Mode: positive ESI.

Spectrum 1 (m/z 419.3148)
[71.0857,100] [C5H11+]  [149.0233,81] [C8H5O3+]  [85.1013,48] [C6H13+]  [57.0703,40] [C4H9+]  [133.1005,6] [C10H13+]
[167.0341,6] [C8H7O4+]  [119.0854,5] [C9H11+]  [95.0854,5] [C7H11+]  [212.9190,4]  [105.0700,4]
[201.1624,4]  [294.9460,4]  [143.0848,4]  [123.1240,3]  [275.3100,3]
[107.0852,3]  [119.9920,3]  [101.8581,3]  [128.0423,3]
ID: Level 4: C26H43O4+. Retention time: 607 s.

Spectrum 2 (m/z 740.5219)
[599.5040,100] [C39H67O4+ loss of C2H8NO4P]  [313.2727,88] [C19H37O3+]  [95.0855,37] [C7H11+]  [57.0703,34] [C4H9+]  [71.0859,26] [C5H11+]
[81.0700,24] [C6H9+]  [91.0541,23] [C7H7+]  [67.0544,22] [C5H7+]  [600.5070,22]  [119.0854,22] [C9H11+]
[79.0542,21] [C6H7+]  [85.1011,19] [C6H13+]  [109.1010,18] [C8H13+]  [93.0698,17] [C7H9+]  [105.0698,17] [C8H9+]
[83.0858,16] [C6H11+]  [133.1010,13] [C10H13+]  [69.0702,11] [C5H9+]  [203.1792,11] [C15H23+]  [314.2770,9]
[131.0856,9] [C10H11+]  [123.1167,9] [C9H15+]  [55.0547,5] [C4H7+]  [121.1012,5] [C9H13+]  [107.0854,5] [C8H11+]
[147.1167,5] [C11H15+]  [117.0696,4] [C9H9+]  [137.1331,4]  [269.2267,4]  [135.1169,4]
[367.2841,3]  [171.1169,3]  [282.2776,3]  [241.1960,3]  [97.1011,3]
[313.2363,3]
ID: Level 3: PE 36:4 | C41H74NO8P | [M+H]+. Retention time: 608 s.

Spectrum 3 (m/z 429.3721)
[165.0909,100] [C10H13O2+]  [429.3724,35] [precursor]  [163.1116,20] [C11H15O+]  [191.1064,12] [C12H15O2+]  [57.0703,12] [C4H9+]
[71.0857,12] [C5H11+]  [205.1221,12] [C13H17O2+]  [177.0909,10] [C11H13O2+]  [149.0961,10] [C10H13O+]  [219.1377,7] [C14H19O2+]
[85.1011,6] [C6H13+]  [175.1117,6] [C12H15O+]  [95.0853,5] [C7H11+]  [81.0699,4] [C6H9+]  [166.0941,4]
[233.1532,4]  [401.3397,4]  [69.0702,3]  [83.0856,3]  [109.1011,3]
[201.1266,3]  [215.1430,3]  [97.1011,3]  [411.3627,2]  [187.1117,2]
[189.1274,2]  [179.1065,2]  [177.1266,2]
ID: The ion is C29H49O2+. Likely class: Prenol lipids. Confidence 0.99. Retention time: 630 s.

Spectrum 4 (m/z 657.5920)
[358.3104,100] [C24H40NO+]  [105.0698,95] [C8H9+]  [384.3244,47] [C26H42NO+]  [375.3370,32] [C24H43N2O+]  [401.3536,25] [C26H45N2O+]
[131.0853,21] [C10H11+]  [639.5831,9] [C42H75N2O2+ loss of H2O]  [385.3298,9]  [359.3141,9]  [117.0700,9] [C9H9+]
[122.0964,5] [C8H12N+]  [355.2994,4]  [145.1013,4]  [376.3405,3]  [173.1329,3]
[159.1169,2]  [69.0700,2]
ID: Tentative composition C42H77N2O3+. Confidence 0.65. Retention time: 633 s.

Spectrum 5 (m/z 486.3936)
[180.1018,100] [C10H14NO2+]  [444.3841,45] [C29H50NO2+ loss of C2H2O]  [138.0912,24] [C8H12NO+]  [164.0705,15] [C9H10NO2+]  [445.3859,10]
[427.3546,9]  [181.1050,8]  [203.1064,6] [C13H15O2+]  [139.0753,6] [C8H11O2+]  [57.0703,3]
[83.0856,3]  [69.0702,3]  [111.1167,3]  [121.0646,2]  [177.0907,2]
[486.3880,2]  [71.0858,2]
ID: The ion is C31H52NO3+. Confidence 0.98. Retention time: 634 s.

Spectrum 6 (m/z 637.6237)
[100.1119,100] [C6H14N+]  [355.3683,44] [C22H47N2O+]  [381.3844,40] [C24H49N2O+]  [619.6127,38] [C40H79N2O2+ loss of H2O]  [117.1387,17] [C6H17N2+]
[364.3580,14] [C24H46NO+]  [338.3402,6] [C22H44NO+]  [620.6109,5]  [356.3727,5]  [83.0857,4] [C6H11+]
[382.3893,4]  [101.1154,3]  [55.0548,3]  [149.1327,3]  [582.2092,3]
[316.7889,3]  [55.9209,2]
ID: Ion C40H81N2O3+, likely [M+H]+ of C40H80N2O3; structure open. Likely class: Fatty Acyls. Confidence 0.97. Retention time: 640 s.

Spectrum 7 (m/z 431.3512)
[167.0702,100] [C9H11O3+]  [431.3510,35] [precursor]  [151.0753,22] [C9H11O2+]  [57.0703,18] [C4H9+]  [71.0858,16] [C5H11+]
[207.1016,15] [C12H15O3+]  [165.0907,15] [C10H13O2+]  [90.9766,13]  [193.0859,13] [C11H13O3+]  [221.1169,11] [C13H17O3+]
[81.0699,9] [C6H9+]  [69.0701,9] [C5H9+]  [85.1012,9] [C6H13+]  [158.9643,8]  [165.0548,8] [C9H9O3+]
[97.1012,8] [C7H13+]  [177.0905,8] [C11H13O2+]  [95.0855,8] [C7H11+]  [83.0853,7] [C6H11+]  [226.9514,7]
[189.0908,7] [C12H13O2+]  [203.1066,7] [C13H15O2+]  [413.3425,6] [C28H45O2+ loss of H2O]  [181.0863,6] [C10H13O3+]  [217.1227,6] [C14H17O2+]
[137.0595,5] [C8H9O2+]  [109.1012,5] [C8H13+]  [179.0699,4] [C10H11O3+]  [168.0740,4]  [179.1063,3]
[166.0942,2]  [205.1215,2]  [191.1066,2]
ID: The ion is C28H47O3+. Likely class: Prenol lipids. Confidence 0.99. Retention time: 642 s.

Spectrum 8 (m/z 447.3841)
[165.0910,100] [C10H13O2+]  [135.0805,35] [C9H11O+]  [163.0753,22] [C10H11O2+]  [429.3725,16] [C29H49O2+ loss of H2O]  [447.3778,9] [precursor]
[139.0754,4] [C8H11O2+]  [57.0703,4] [C4H9+]  [107.0857,4]  [85.1013,4]  [181.0855,4]
[163.1120,3]  [149.0959,3]  [95.0860,3]  [71.0855,3]  [81.0699,3]
ID: The ion is C29H51O3+. Likely class: Prenol lipids. Confidence 1.00. Retention time: 646 s.

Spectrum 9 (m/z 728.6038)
[264.2684,100] [C18H34N+]  [282.2785,12] [C18H36NO+]  [236.2373,12] [C16H30N+]  [548.5360,7]  [265.2717,6]
[252.2672,6]  [710.5900,4] [C42H80NO7+ loss of H2O]  [659.4743,4]  [84.0315,4]  [594.2549,3]
[311.8393,3]  [295.8170,3]  [263.7670,3]  [184.1130,3]  [219.0917,3]
[55.9809,3]  [75.8904,3]  [56.9946,3]  [65.9980,3]
ID: [M+H]+ of HexCer 18:1;O2/18:0, C42H81NO8 (rule-based lipid annotation). Retention time: 659 s.

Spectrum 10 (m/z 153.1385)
[153.1387,100] [precursor]  [111.0916,7] [C6H11N2+ loss of C3H6]  [112.0867,3]  [59.0608,2] [C2H7N2+ loss of C7H10]  [51.9440,1]
ID: The ion is C9H17N2+. Confidence 0.99. Retention time: 662 s.

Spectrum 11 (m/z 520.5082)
[264.2682,100] [C18H34N+]  [502.4984,14] [C34H64NO+ loss of H2O]  [520.5102,12] [precursor]  [265.2719,11]  [252.2683,10] [C17H34N+]
[280.2650,6]  [282.2799,5] [C18H36NO+]  [95.0855,4] [C7H11+]  [93.0696,4] [C7H9+]  [69.0702,4]
[83.0857,4]  [82.0653,3]  [79.0543,3]  [56.0500,3]  [164.0920,3]
[191.8054,3]  [460.0953,3]  [206.9029,2]  [351.4162,2]  [147.8233,2]
[121.1009,2]
ID: Head-group and chain ions give ceramide: Cer 18:1;O2/16:0, C34H67NO3, [M+H-H2O]+. Double-bond positions are not determined. Retention time: 669 s.

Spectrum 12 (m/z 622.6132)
[264.2680,100] [C18H34N+]  [236.2368,15] [C16H30N+]  [282.2777,14] [C18H36NO+]  [252.2686,5] [C17H34N+]  [264.2950,4]
[265.2712,3]  [81.0700,2]
ID: Cer 18:1;O2/22:0, C40H79NO3, [M+H]+; ceramide by its class-specific fragments. Retention time: 693 s.

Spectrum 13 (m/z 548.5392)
[264.2684,100] [C18H34N+]  [236.2377,24] [C16H30N+]  [282.2778,13] [C18H36NO+]  [265.2714,12]  [252.2682,9] [C17H34N+]
[548.5395,4] [precursor]  [211.2608,3]  [81.9702,3]  [169.1007,2]
ID: Level 3: Cer 18:1;O2/18:0 | C36H71NO3 | [M+H-H2O]+. Retention time: 710 s.

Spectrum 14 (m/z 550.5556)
[266.2839,100] [C18H36N+]  [284.2938,34] [C18H38NO+]  [532.5462,23] [C36H70NO+ loss of H2O]  [267.2871,5]  [533.5486,5]
[550.5519,4] [precursor]  [95.0858,3]  [83.0855,3]  [81.0700,3]  [322.9559,3]
[199.1906,3]  [69.0699,2]  [345.6512,2]  [402.9380,2]  [66.9111,2]
ID: The ion is C36H72NO2+. Confidence 1.00. Retention time: 715 s.

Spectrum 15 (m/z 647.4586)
[647.4576,100] [precursor]  [147.1168,45] [C11H15+]  [57.0704,40] [C4H9+]  [347.1761,31] [C20H28O3P+]  [291.1125,30]
[441.2909,20]  [235.0513,17] [C12H12O3P+]  [455.4663,5]  [189.1644,5] [C14H21+]  [285.7996,4]
[70.9262,4]  [220.0182,4]
ID: Ion C42H64O3P+, likely [M+H]+ of C42H63O3P; structure open. Likely class: Benzene and substituted derivatives. Confidence 0.94. Retention time: 728 s.
Possible structures for C42H63O3P [M+H]+ (probability): 30% Irgafos 168, CC(C)(C)c1ccc(OP(Oc2ccc(C(C)(C)C)cc2C(C)(C)C)Oc2ccc(C(C)(C)C)cc2C(C)(C)C)c(C(C)(C)C)c1; 7% tris(3,5-ditert-butylphenyl) phosphite, CC(C)(C)c1cc(OP(Oc2cc(C(C)(C)C)cc(C(C)(C)C)c2)Oc2cc(C(C)(C)C)cc(C(C)(C)C)c2)cc(C(C)(C)C)c1; 63% other

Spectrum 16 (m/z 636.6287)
[264.2682,100] [C18H34N+]  [250.2531,19] [C17H32N+]  [252.2693,11] [C17H34N+]  [282.2787,6] [C18H36NO+]  [265.2716,4]
[386.1493,3]  [279.8086,3]  [520.7294,3]  [555.0219,3]  [117.1234,2]
ID: ceramide; Cer 18:1;O2/23:0; C41H81NO3; [M+H]+. Double-bond positions are not determined. Retention time: 754 s.

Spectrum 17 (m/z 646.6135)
[262.2524,100] [C18H32N+]  [264.2681,47] [C18H34N+]  [280.2631,11] [C18H34NO+]  [250.2529,9] [C17H32N+]  [82.0653,7] [C5H8N+]
[263.2557,6]  [81.0700,4]  [628.6034,4]  [252.2694,3]  [282.2774,3]
[56.0499,3]  [265.2722,2]
ID: Level 3: Cer 42:3;O2 | C42H79NO3 | [M+H]+. Only the total of carbons and double bonds is known. Retention time: 760 s.

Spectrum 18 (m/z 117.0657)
[56.0499,100] [C3H6N+ loss of CH3NO2]  [85.0396,96] [C3H5N2O+ loss of CH4O]  [117.0658,68] [precursor]  [76.0394,38] [C2H6NO2+ loss of C2H3N]  [75.0555,35] [C2H7N2O+ loss of C2H2O]
[72.0810,23]  [98.0713,14]  [72.0559,11]  [70.0655,11]  [73.0764,6] [C3H9N2+ loss of CO2]
[74.0796,6]  [74.0967,6]  [60.0448,6] [C2H6NO+ loss of C2H3NO]  [59.0608,4] [C2H7N2+ loss of C2H2O2]  [74.0604,4]
[57.0532,4]  [99.0743,3]  [82.0268,2]  [63.9776,2]
ID: The ion is C4H9N2O2+. Confidence 1.00. Retention time: 761 s.

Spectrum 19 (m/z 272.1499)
[272.1499,100] [precursor]  [230.1402,50] [C12H16N5+ loss of C2H2O]  [231.1227,27]  [124.0868,15] [C6H10N3+ loss of C8H8N2O]  [213.1136,15] [C12H13N4+ loss of C2H5NO]
[148.0867,12] [C8H10N3+ loss of C6H8N2O]  [150.1024,10] [C8H12N3+ loss of C6H6N2O]  [184.8889,10]  [59.0608,6] [C2H7N2+]  [189.1140,5] [C10H13N4+ loss of C4H5NO]
[172.0866,4] [C10H10N3+ loss of C4H8N2O]  [149.0703,4] [C8H9N2O+ loss of C6H9N3]  [254.1412,3]  [64.9776,3]  [107.0604,3] [C6H7N2+ loss of C8H11N3O]
[255.1337,3]  [137.9005,2]  [123.9512,2]
ID: The ion is C14H18N5O+. Another ion of the same compound would help confirm this. Confidence 0.95. Retention time: 765 s.

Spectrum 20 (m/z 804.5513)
[146.9817,100] [C2H5NaO4P+]  [86.0964,59] [C5H12N+]  [621.4851,52]  [226.9515,49]  [90.9766,30]
[158.9641,23]  [184.0733,17]  [745.4771,15] [C41H71NaO8P+ loss of C3H9N]  [622.4880,12]  [804.5538,11] [precursor]
[95.0855,10] [C7H11+]  [313.2728,8] [C19H37O3+]  [362.9260,8]  [57.0702,8] [C4H9+]  [81.0701,7] [C6H9+]
[71.0858,6] [C5H11+]  [67.0545,6] [C5H7+]  [91.0540,5] [C7H7+]  [105.0699,5] [C8H9+]  [85.1012,5] [C6H13+]
[71.0733,5]  [83.0856,4] [C6H11+]  [119.0853,4]  [599.5021,4]  [79.0545,4]
[746.4732,3]  [93.0698,2]  [125.0000,2]  [489.2380,2]  [109.1011,2]
[133.1014,2]
ID: The ion is C44H80NNaO8P+. Likely class: Glycerophospholipids. Confidence 1.00. Retention time: 766 s.

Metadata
Source: Homo sapiens
MS platform: Q Exactive
Preparation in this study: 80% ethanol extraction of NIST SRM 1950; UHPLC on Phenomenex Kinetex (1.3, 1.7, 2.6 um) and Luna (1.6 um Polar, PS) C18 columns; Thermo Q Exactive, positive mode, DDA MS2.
This injection: method: Kinetex 1.3 um C18; material: serum (NIST SRM 1950); dose: dilution factor 1; extract: 80% ethanol
Project: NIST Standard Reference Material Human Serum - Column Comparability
